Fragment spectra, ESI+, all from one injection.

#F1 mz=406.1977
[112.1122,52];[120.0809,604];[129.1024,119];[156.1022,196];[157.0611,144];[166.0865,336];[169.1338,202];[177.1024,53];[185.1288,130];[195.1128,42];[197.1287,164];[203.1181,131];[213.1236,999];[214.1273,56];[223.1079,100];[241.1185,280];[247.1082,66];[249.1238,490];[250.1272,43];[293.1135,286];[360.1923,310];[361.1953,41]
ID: Likely formula C20H27N3O6 ([M+H]+, ion C20H28N3O6+). Retention 3.2 min.
Peaks: m/z 360.1923 C19H26N3O4+ (CH2O2 lost); m/z 293.1135 C14H17N2O5+; m/z 249.1238 C13H17N2O3+; m/z 247.1082 C13H15N2O3+; m/z 241.1185 C11H17N2O4+; m/z 223.1079 C11H15N2O3+; m/z 213.1236 C10H17N2O3+; m/z 203.1181 C12H15N2O+; m/z 197.1287 C10H17N2O2+; m/z 195.1128 C10H15N2O2+; m/z 185.1288 C9H17N2O2+; m/z 177.1024 C10H13N2O+; m/z 169.1338 C9H17N2O+; m/z 166.0865 C9H12NO2+; m/z 157.0611 C6H9N2O3+; m/z 156.1022 C8H14NO2+; m/z 129.1024 C6H13N2O+; m/z 120.0809 C8H10N+; m/z 112.1122 C7H14N+

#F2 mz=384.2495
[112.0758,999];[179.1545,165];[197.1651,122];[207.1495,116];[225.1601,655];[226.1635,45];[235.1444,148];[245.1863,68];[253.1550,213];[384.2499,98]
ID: Likely formula C19H33N3O5 ([M+H]+, ion C19H34N3O5+). Likely class: Carboxylic acids and derivatives. Retention 3.2 min.
Peaks: m/z 384.2499 C19H34N3O5+ precursor; m/z 253.1550 C13H21N2O3+; m/z 245.1863 C12H25N2O3+; m/z 235.1444 C13H19N2O2+; m/z 225.1601 C12H21N2O2+; m/z 207.1495 C12H19N2O+; m/z 197.1651 C11H21N2O+; m/z 179.1545 C11H19N2+; m/z 112.0758 C6H10NO+

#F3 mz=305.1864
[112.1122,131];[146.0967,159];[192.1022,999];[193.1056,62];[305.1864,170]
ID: Likely formula C17H24N2O3 ([M+H]+, ion C17H25N2O3+). Likely class: Carboxylic acids and derivatives. Retention 3.3 min.
Peaks: m/z 305.1864 C17H25N2O3+ precursor; m/z 192.1022 C11H14NO2+; m/z 146.0967 C10H12N+; m/z 112.1122 C7H14N+

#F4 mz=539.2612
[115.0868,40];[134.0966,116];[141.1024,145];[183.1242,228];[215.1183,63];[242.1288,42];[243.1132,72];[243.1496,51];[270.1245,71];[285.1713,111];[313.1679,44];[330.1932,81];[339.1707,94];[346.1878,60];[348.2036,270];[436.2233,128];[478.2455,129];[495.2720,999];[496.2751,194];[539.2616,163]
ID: Likely formula C27H34N6O6 ([M+H]+, ion C27H35N6O6+). Likely class: Carboxylic acids and derivatives. Retention 3.5 min.
Peaks: m/z 539.2616 C27H35N6O6+ precursor; m/z 495.2720 C26H35N6O4+ (CO2 lost); m/z 478.2455 C26H32N5O4+ (CH3NO2 lost); m/z 436.2233 C25H30N3O4+; m/z 348.2036 C17H26N5O3+; m/z 346.1878 C17H24N5O3+; m/z 339.1707 C20H23N2O3+; m/z 330.1932 C17H24N5O2+; m/z 285.1713 C16H21N4O+; m/z 270.1245 C15H16N3O2+; m/z 243.1496 C15H19N2O+; m/z 243.1132 C14H15N2O2+; m/z 242.1288 C14H16N3O+; m/z 215.1183 C13H15N2O+; m/z 183.1242 C8H15N4O+; m/z 141.1024 C7H13N2O+; m/z 134.0966 C9H12N+; m/z 115.0868 C5H11N2O+

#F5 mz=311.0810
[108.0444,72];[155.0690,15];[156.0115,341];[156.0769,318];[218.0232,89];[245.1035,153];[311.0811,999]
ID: [M+H]+, C12H14N4O4S, COc1cc(NS(=O)(=O)c2ccc(N)cc2)nc(OC)n1, Sulfadimethoxine [level 2]. Compound class: Benzene and substituted derivatives. Retention 3.9 min.
Peaks: m/z 311.0811 C12H15N4O4S+ precursor; m/z 245.1035 C12H13N4O2+ (H2O2S lost); m/z 218.0232 C6H8N3O4S+ from *S(=O)(=O)Nc1cc(OC)nc(OC)n1; m/z 156.0769 C6H10N3O2+ from *Nc1cc(OC)nc(OC)n1; m/z 156.0115 C6H6NO2S+ from *S(=O)(=O)c1ccc(N)cc1; m/z 108.0444 C6H6NO+

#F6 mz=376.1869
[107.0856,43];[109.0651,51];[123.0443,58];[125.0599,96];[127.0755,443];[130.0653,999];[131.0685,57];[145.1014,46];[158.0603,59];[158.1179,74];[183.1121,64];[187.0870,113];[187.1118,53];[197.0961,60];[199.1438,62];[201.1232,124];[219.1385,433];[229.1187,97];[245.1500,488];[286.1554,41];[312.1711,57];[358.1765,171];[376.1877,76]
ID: Likely formula C19H25N3O5 ([M+H]+, ion C19H26N3O5+). Retention 4.1 min.
Peaks: m/z 376.1877 C19H26N3O5+ precursor; m/z 358.1765 C19H24N3O4+ (H2O lost); m/z 312.1711 C18H22N3O2+ (CH2O2 + H2O lost); m/z 286.1554 C16H20N3O2+ (C3H6O3 lost); m/z 245.1500 C11H21N2O4+; m/z 229.1187 C10H17N2O4+; m/z 219.1385 C14H19O2+; m/z 201.1232 C9H17N2O3+; m/z 199.1438 C10H19N2O2+; m/z 197.0961 C14H13O+; m/z 187.1118 C13H15O+; m/z 187.0870 C11H11N2O+; m/z 183.1121 C9H15N2O2+; m/z 158.1179 C8H16NO2+; m/z 158.0603 C10H8NO+; m/z 145.1014 C11H13+; m/z 130.0653 C9H8N+; m/z 127.0755 C7H11O2+; m/z 125.0599 C7H9O2+; m/z 123.0443 C7H7O2+; m/z 109.0651 C7H9O+; m/z 107.0856 C8H11+

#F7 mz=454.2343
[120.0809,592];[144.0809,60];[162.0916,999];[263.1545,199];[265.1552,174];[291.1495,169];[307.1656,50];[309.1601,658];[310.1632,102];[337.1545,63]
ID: Likely formula C25H31N3O5 ([M+H]+, ion C25H32N3O5+). Likely class: Carboxylic acids and derivatives. Retention 5.0 min.
Peaks: m/z 337.1545 C20H21N2O3+; m/z 309.1601 C19H21N2O2+; m/z 307.1656 C16H23N2O4+; m/z 291.1495 C19H19N2O+; m/z 265.1552 C14H21N2O3+; m/z 263.1545 C18H19N2+; m/z 162.0916 C10H12NO+; m/z 144.0809 C10H10N+; m/z 120.0809 C8H10N+
Possible structures for C25H31N3O5 [M+H]+ (probability): CC(C)C(NC(=O)C(Cc1ccccc1)NC(=O)C(Cc1ccccc1)NCC=O)C(=O)O (in silico) (0.13); CC(=O)NC(Cc1ccccc1)C(=O)NC(Cc1ccccc1)C(=O)NC(C(=O)O)C(C)C (in silico) (0.04); none of these (0.83)

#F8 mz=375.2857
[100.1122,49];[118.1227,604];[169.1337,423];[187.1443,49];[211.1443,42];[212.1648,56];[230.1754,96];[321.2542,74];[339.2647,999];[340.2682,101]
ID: Likely formula C19H38N2O5 ([M+H]+, ion C19H39N2O5+). Likely class: Carboxylic acids and derivatives. Retention 5.4 min.
Peaks: m/z 339.2647 C19H35N2O3+ (2 H2O lost); m/z 321.2542 C19H33N2O2+ (3 H2O lost); m/z 230.1754 C12H24NO3+; m/z 212.1648 C12H22NO2+; m/z 187.1443 C9H19N2O2+; m/z 169.1337 C9H17N2O+; m/z 118.1227 C6H16NO+; m/z 100.1122 C6H14N+
Possible structures for C19H38N2O5 [M+H]+ (probability): CCCCCCCC(O)CC(=O)NC(CO)C(=O)NC(CO)CC(C)C (0.44); none of these (0.56)

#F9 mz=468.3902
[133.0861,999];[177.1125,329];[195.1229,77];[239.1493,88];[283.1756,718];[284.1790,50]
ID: Likely formula C24H50O7 ([M+NH4]+, ion C24H54NO7+). Likely class: Organooxygen compounds. Retention 7.8 min.
Peaks: m/z 283.1756 C12H27O7+; m/z 239.1493 C10H23O6+; m/z 195.1229 C8H19O5+
Possible structures for C24H50O7 [M+NH4]+ (probability): Hexaethylene glycol monododecyl ether, CCCCCCCCCCCCOCCOCCOCCOCCOCCOCCO (0.30); CCCCCCCCCCC(C)OCCOCCOCCOCCOCCOCCO (in silico) (0.07); CC(C)CC(C)CC(CC(C)C)OCCOCCOCCOCCOCCOCCO (0.07); none of these (0.56)

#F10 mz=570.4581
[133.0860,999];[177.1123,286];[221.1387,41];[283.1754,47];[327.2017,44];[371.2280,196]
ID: Likely formula C29H60O9 ([M+NH4]+, ion C29H64NO9+). Likely class: Organooxygen compounds. Retention 8.0 min.
Peaks: m/z 371.2280 C16H35O9+; m/z 327.2017 C14H31O8+; m/z 283.1754 C12H27O7+; m/z 221.1387 C10H21O5+; m/z 177.1123 C8H17O4+; m/z 133.0860 C6H13O3+
Possible structures for C29H60O9 [M+NH4]+ (probability): CCCCCCCCCCCC(C)OCCOCCOCCOCCOCCOCCOCCOCCO (0.27); CCCCCCCCCCCCCOCCOCCOCCOCCOCCOCCOCCOCCO (0.18); none of these (0.55)

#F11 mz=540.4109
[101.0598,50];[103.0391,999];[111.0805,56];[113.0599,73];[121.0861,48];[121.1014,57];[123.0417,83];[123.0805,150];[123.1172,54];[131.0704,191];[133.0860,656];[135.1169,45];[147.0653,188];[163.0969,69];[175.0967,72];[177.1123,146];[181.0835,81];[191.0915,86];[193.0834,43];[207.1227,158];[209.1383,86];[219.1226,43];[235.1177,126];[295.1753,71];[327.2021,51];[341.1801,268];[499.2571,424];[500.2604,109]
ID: Likely formula C27H54O9 ([M+NH4]+, ion C27H58NO9+). Likely class: Carboxylic acids and derivatives. Retention 8.0 min.
Peaks: m/z 341.1801 C14H29O9+; m/z 327.2021 C14H31O8+; m/z 295.1753 C13H27O7+; m/z 235.1177 C10H19O6+; m/z 219.1226 C10H19O5+; m/z 209.1383 C9H21O5+; m/z 207.1227 C9H19O5+; m/z 191.0915 C8H15O5+; m/z 177.1123 C8H17O4+; m/z 175.0967 C8H15O4+; m/z 163.0969 C7H15O4+; m/z 147.0653 C6H11O4+; m/z 135.1169 C10H15+; m/z 133.0860 C6H13O3+; m/z 131.0704 C6H11O3+; m/z 123.1172 C9H15+; m/z 123.0805 C8H11O+; m/z 121.1014 C9H13+; m/z 121.0861 C5H13O3+; m/z 113.0599 C6H9O2+; m/z 111.0805 C7H11O+; m/z 103.0391 C4H7O3+; m/z 101.0598 C5H9O2+

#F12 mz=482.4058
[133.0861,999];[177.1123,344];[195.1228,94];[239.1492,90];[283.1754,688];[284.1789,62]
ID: Likely formula C25H52O7 ([M+NH4]+, ion C25H56NO7+). Likely class: Organooxygen compounds. Retention 8.0 min.
Peaks: m/z 283.1754 C12H27O7+; m/z 239.1492 C10H23O6+; m/z 195.1228 C8H19O5+
Possible structures for C25H52O7 [M+NH4]+ (probability): CCCCCCCCCCCCCOCCOCCOCCOCCOCCOCCO (0.24); CCCCCCCCCCCC(C)OCCOCCOCCOCCOCCOCCO (in silico) (0.08); none of these (0.68)

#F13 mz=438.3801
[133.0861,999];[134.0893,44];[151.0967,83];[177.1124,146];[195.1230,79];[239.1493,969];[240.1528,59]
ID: Likely formula C23H48O6 ([M+NH4]+, ion C23H52NO6+). Likely class: Organooxygen compounds. Retention 8.1 min.
Peaks: m/z 239.1493 C10H23O6+; m/z 195.1230 C8H19O5+; m/z 151.0967 C6H15O4+
Possible structures for C23H48O6 [M+NH4]+ (probability): 2-[2-[2-[2-(2-tridecoxyethoxy)ethoxy]ethoxy]ethoxy]ethanol, CCCCCCCCCCCCCOCCOCCOCCOCCOCCO (0.13); CCCCCCCCCCCC(C)OCCOCCOCCOCCOCCO (in silico) (0.12); none of these (0.75)

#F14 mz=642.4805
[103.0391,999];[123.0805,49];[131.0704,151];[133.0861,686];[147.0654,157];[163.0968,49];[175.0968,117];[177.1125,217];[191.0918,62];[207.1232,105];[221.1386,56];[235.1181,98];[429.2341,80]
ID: Likely formula C32H64O11 ([M+NH4]+, ion C32H68NO11+). Likely class: Carboxylic acids and derivatives. Retention 8.2 min.
Peaks: m/z 429.2341 C18H37O11+; m/z 235.1181 C10H19O6+; m/z 221.1386 C10H21O5+; m/z 207.1232 C9H19O5+; m/z 191.0918 C8H15O5+; m/z 177.1125 C8H17O4+; m/z 175.0968 C8H15O4+; m/z 163.0968 C7H15O4+; m/z 147.0654 C6H11O4+; m/z 133.0861 C6H13O3+; m/z 131.0704 C6H11O3+; m/z 123.0805 C8H11O+; m/z 103.0391 C4H7O3+
Possible structures for C32H64O11 [M+NH4]+ (probability): CCCCCCCCCCCCCCOCCOCCOCCOCCOCCOCCOCCOCCOCC(=O)O (0.07); CCCCCCCCCCOCCOCCOCCOCCOCCOCCOCCOCCOCC(=O)OC(C)(C)C (0.05); none of these (0.88)

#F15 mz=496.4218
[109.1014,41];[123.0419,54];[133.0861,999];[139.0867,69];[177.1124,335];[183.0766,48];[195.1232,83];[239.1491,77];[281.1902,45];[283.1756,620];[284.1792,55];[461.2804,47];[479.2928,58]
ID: Likely formula C26H54O7 ([M+NH4]+, ion C26H58NO7+). Likely class: Organooxygen compounds. Retention 8.3 min.
Peaks: m/z 283.1756 C12H27O7+; m/z 239.1491 C10H23O6+; m/z 195.1232 C8H19O5+; m/z 109.1014 C8H13+
Possible structures for C26H54O7 [M+NH4]+ (probability): 3,6,9,12,15,18-Hexaoxadotriacontan-1-ol, CCCCCCCCCCCCCCOCCOCCOCCOCCOCCOCCO (0.43); CCCCCCCCCCCCC(C)OCCOCCOCCOCCOCCOCCO (in silico) (0.07); none of these (0.50)

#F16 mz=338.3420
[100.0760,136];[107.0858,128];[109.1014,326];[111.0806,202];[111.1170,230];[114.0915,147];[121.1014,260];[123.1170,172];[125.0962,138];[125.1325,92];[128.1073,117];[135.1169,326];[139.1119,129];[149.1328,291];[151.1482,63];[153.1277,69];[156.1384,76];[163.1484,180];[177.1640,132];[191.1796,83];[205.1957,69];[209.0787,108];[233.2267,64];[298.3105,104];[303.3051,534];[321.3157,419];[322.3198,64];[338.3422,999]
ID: Level 3: C22H43NO | [M+H]+ | FA 22:1 amide or isomer. (fatty acid amide). Retention 8.4 min.
Peaks: m/z 338.3422 C22H44NO+ precursor; m/z 321.3157 C22H41O+ (NH3 lost); m/z 303.3051 C22H39+ (H2O + NH3 lost); m/z 177.1640 C13H21+; m/z 163.1484 C12H19+; m/z 156.1384 C9H18NO+; m/z 153.1277 C10H17O+; m/z 151.1482 C11H19+; m/z 149.1328 C11H17+; m/z 139.1119 C9H15O+; m/z 135.1169 C10H15+; m/z 128.1073 C7H14NO+; m/z 125.1325 C9H17+; m/z 123.1170 C9H15+; m/z 121.1014 C9H13+; m/z 114.0915 C6H12NO+; m/z 111.1170 C8H15+; m/z 109.1014 C8H13+

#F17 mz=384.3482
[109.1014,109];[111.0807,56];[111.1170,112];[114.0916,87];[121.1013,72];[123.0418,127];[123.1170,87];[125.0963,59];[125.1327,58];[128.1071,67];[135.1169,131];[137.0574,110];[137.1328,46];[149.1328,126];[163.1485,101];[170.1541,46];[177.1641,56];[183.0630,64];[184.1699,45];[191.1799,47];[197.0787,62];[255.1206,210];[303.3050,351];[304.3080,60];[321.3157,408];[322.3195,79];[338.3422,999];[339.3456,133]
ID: Likely formula C23H45NO3 ([M+H]+, ion C23H46NO3+). Retention 8.5 min.
Peaks: m/z 338.3422 C22H44NO+ (CH2O2 lost); m/z 321.3157 C22H41O+ (CH5NO2 lost); m/z 303.3050 C22H39+ (CH7NO3 lost); m/z 191.1799 C14H23+; m/z 184.1699 C11H22NO+; m/z 177.1641 C13H21+; m/z 170.1541 C10H20NO+; m/z 163.1485 C12H19+; m/z 149.1328 C11H17+; m/z 137.1328 C10H17+; m/z 135.1169 C10H15+; m/z 128.1071 C7H14NO+; m/z 125.1327 C9H17+; m/z 125.0963 C8H13O+; m/z 123.1170 C9H15+; m/z 121.1013 C9H13+; m/z 114.0916 C6H12NO+; m/z 111.1170 C8H15+; m/z 111.0807 C7H11O+; m/z 109.1014 C8H13+

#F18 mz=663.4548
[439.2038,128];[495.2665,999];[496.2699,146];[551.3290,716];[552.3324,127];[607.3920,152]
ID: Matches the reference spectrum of Tris(2,4-di-tert-butylphenyl)phosphate. Formula C42H63O4P, ion [M+H]+, structure CC(C)(C)c1ccc(OP(=O)(Oc2ccc(C(C)(C)C)cc2C(C)(C)C)Oc2ccc(C(C)(C)C)cc2C(C)(C)C)c(C(C)(C)C)c1. Class: Organic acids and derivatives > Organic phosphoric acids and derivatives. Retention 8.7 min.
Peaks: m/z 607.3920 C38H56O4P+ (C4H8 lost); m/z 551.3290 C34H48O4P+; m/z 495.2665 C30H40O4P+; m/z 439.2038 C26H32O4P+

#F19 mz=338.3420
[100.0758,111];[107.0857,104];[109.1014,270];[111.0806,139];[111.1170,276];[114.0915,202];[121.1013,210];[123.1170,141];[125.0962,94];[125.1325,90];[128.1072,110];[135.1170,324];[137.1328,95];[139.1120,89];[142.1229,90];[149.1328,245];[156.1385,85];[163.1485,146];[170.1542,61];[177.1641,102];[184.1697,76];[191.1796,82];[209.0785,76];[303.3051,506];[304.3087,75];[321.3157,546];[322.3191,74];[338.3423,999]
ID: FA 22:1 amide, C22H43NO, [M+H]+ (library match). Double-bond position and branching are not determined. Class: fatty acid amide. Retention 9.0 min.
Peaks: m/z 338.3423 C22H44NO+ precursor; m/z 321.3157 C22H41O+ (NH3 lost); m/z 303.3051 C22H39+ (H2O + NH3 lost); m/z 184.1697 C11H22NO+; m/z 177.1641 C13H21+; m/z 170.1542 C10H20NO+; m/z 163.1485 C12H19+; m/z 156.1385 C9H18NO+; m/z 149.1328 C11H17+; m/z 142.1229 C8H16NO+; m/z 139.1120 C9H15O+; m/z 137.1328 C10H17+; m/z 135.1170 C10H15+; m/z 128.1072 C7H14NO+; m/z 125.1325 C9H17+; m/z 123.1170 C9H15+; m/z 121.1013 C9H13+; m/z 114.0915 C6H12NO+; m/z 111.1170 C8H15+; m/z 109.1014 C8H13+

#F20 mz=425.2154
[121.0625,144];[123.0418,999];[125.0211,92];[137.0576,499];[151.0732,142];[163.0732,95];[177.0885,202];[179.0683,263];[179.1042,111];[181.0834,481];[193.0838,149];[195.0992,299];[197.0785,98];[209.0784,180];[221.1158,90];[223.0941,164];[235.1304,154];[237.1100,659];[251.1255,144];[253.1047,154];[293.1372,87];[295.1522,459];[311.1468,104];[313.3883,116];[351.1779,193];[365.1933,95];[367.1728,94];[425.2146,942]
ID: Likely formula C20H34O8 ([M+Na]+, ion C20H34NaO8+). Retention 9.2 min.
Peaks: m/z 425.2146 C20H34NaO8+ precursor; m/z 367.1728 C17H28NaO7+ (C3H6O lost); m/z 365.1933 C18H30NaO6+ (C2H4O2 lost); m/z 351.1779 C17H28NaO6+ (C3H6O2 lost); m/z 311.1468 C14H24NaO6+; m/z 295.1522 C14H24NaO5+; m/z 293.1372 C14H22NaO5+; m/z 253.1047 C11H18NaO5+; m/z 251.1255 C12H20NaO4+; m/z 237.1100 C11H18NaO4+; m/z 235.1304 C12H20NaO3+; m/z 223.0941 C10H16NaO4+; m/z 221.1158 C11H18NaO3+; m/z 209.0784 C9H14NaO4+; m/z 197.0785 C8H14NaO4+; m/z 195.0992 C9H16NaO3+; m/z 193.0838 C9H14NaO3+; m/z 181.0834 C8H14NaO3+; m/z 179.1042 C9H16NaO2+; m/z 179.0683 C8H12NaO3+; m/z 177.0885 C9H14NaO2+; m/z 163.0732 C8H12NaO2+; m/z 151.0732 C7H12NaO2+; m/z 137.0576 C6H10NaO2+; m/z 125.0211 C4H6NaO3+; m/z 123.0418 C5H8NaO2+; m/z 121.0625 C6H10NaO+

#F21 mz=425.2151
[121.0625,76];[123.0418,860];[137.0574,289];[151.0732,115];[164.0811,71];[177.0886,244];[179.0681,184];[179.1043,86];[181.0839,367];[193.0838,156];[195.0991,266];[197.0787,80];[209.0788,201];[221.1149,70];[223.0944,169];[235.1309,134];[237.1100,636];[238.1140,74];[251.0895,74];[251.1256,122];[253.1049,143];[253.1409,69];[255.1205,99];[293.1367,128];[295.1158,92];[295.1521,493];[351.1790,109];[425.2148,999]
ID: Likely formula C20H34O8 ([M+Na]+, ion C20H34NaO8+). Retention 9.8 min.
Peaks: m/z 425.2148 C20H34NaO8+ precursor; m/z 351.1790 C17H28NaO6+ (C3H6O2 lost); m/z 295.1521 C14H24NaO5+; m/z 295.1158 C13H20NaO6+; m/z 293.1367 C14H22NaO5+; m/z 255.1205 C11H20NaO5+; m/z 253.1409 C12H22NaO4+; m/z 253.1049 C11H18NaO5+; m/z 251.1256 C12H20NaO4+; m/z 251.0895 C11H16NaO5+; m/z 237.1100 C11H18NaO4+; m/z 235.1309 C12H20NaO3+; m/z 223.0944 C10H16NaO4+; m/z 221.1149 C11H18NaO3+; m/z 209.0788 C9H14NaO4+; m/z 197.0787 C8H14NaO4+; m/z 195.0991 C9H16NaO3+; m/z 193.0838 C9H14NaO3+; m/z 181.0839 C8H14NaO3+; m/z 179.1043 C9H16NaO2+; m/z 179.0681 C8H12NaO3+; m/z 177.0886 C9H14NaO2+; m/z 151.0732 C7H12NaO2+; m/z 137.0574 C6H10NaO2+; m/z 123.0418 C5H8NaO2+; m/z 121.0625 C6H10NaO+

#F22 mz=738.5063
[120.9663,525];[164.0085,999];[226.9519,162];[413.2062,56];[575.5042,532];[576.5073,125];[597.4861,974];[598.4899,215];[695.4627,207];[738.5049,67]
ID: Likely formula C39H74NO8P ([M+Na]+, ion C39H74NNaO8P+). Likely class: Glycerophospholipids. Retention 10.7 min.
Peaks: m/z 738.5049 C39H74NNaO8P+ precursor; m/z 695.4627 C37H69NaO8P+ (C2H5N lost); m/z 575.5042 C37H67O4+; m/z 413.2062 C19H35NaO6P+; m/z 164.0085 C2H8NNaO4P+

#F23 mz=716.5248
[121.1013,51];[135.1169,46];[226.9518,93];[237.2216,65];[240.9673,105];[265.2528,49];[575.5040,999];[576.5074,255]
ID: Level 3: PE 34:2 | C39H74NO8P | [M+H]+. Sum composition; the individual chains are not resolved. Retention 10.7 min.
Peaks: m/z 575.5040 C37H67O4+; m/z 265.2528 C18H33O+; m/z 237.2216 C16H29O+; m/z 135.1169 C10H15+; m/z 121.1013 C9H13+

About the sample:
Organism or sample type: Lysobacter sp. YR284
Mass spectrometer: Q Exactive
Preparation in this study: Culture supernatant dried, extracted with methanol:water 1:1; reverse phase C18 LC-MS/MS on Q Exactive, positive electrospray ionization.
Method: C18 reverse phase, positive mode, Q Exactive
Strain: Lysobacter sp. YR284
Material: culture supernatant
Medium: R2A
Extract: methanol-water (1:1)
Dataset: Populus trees 153 microbial isolates
Accession: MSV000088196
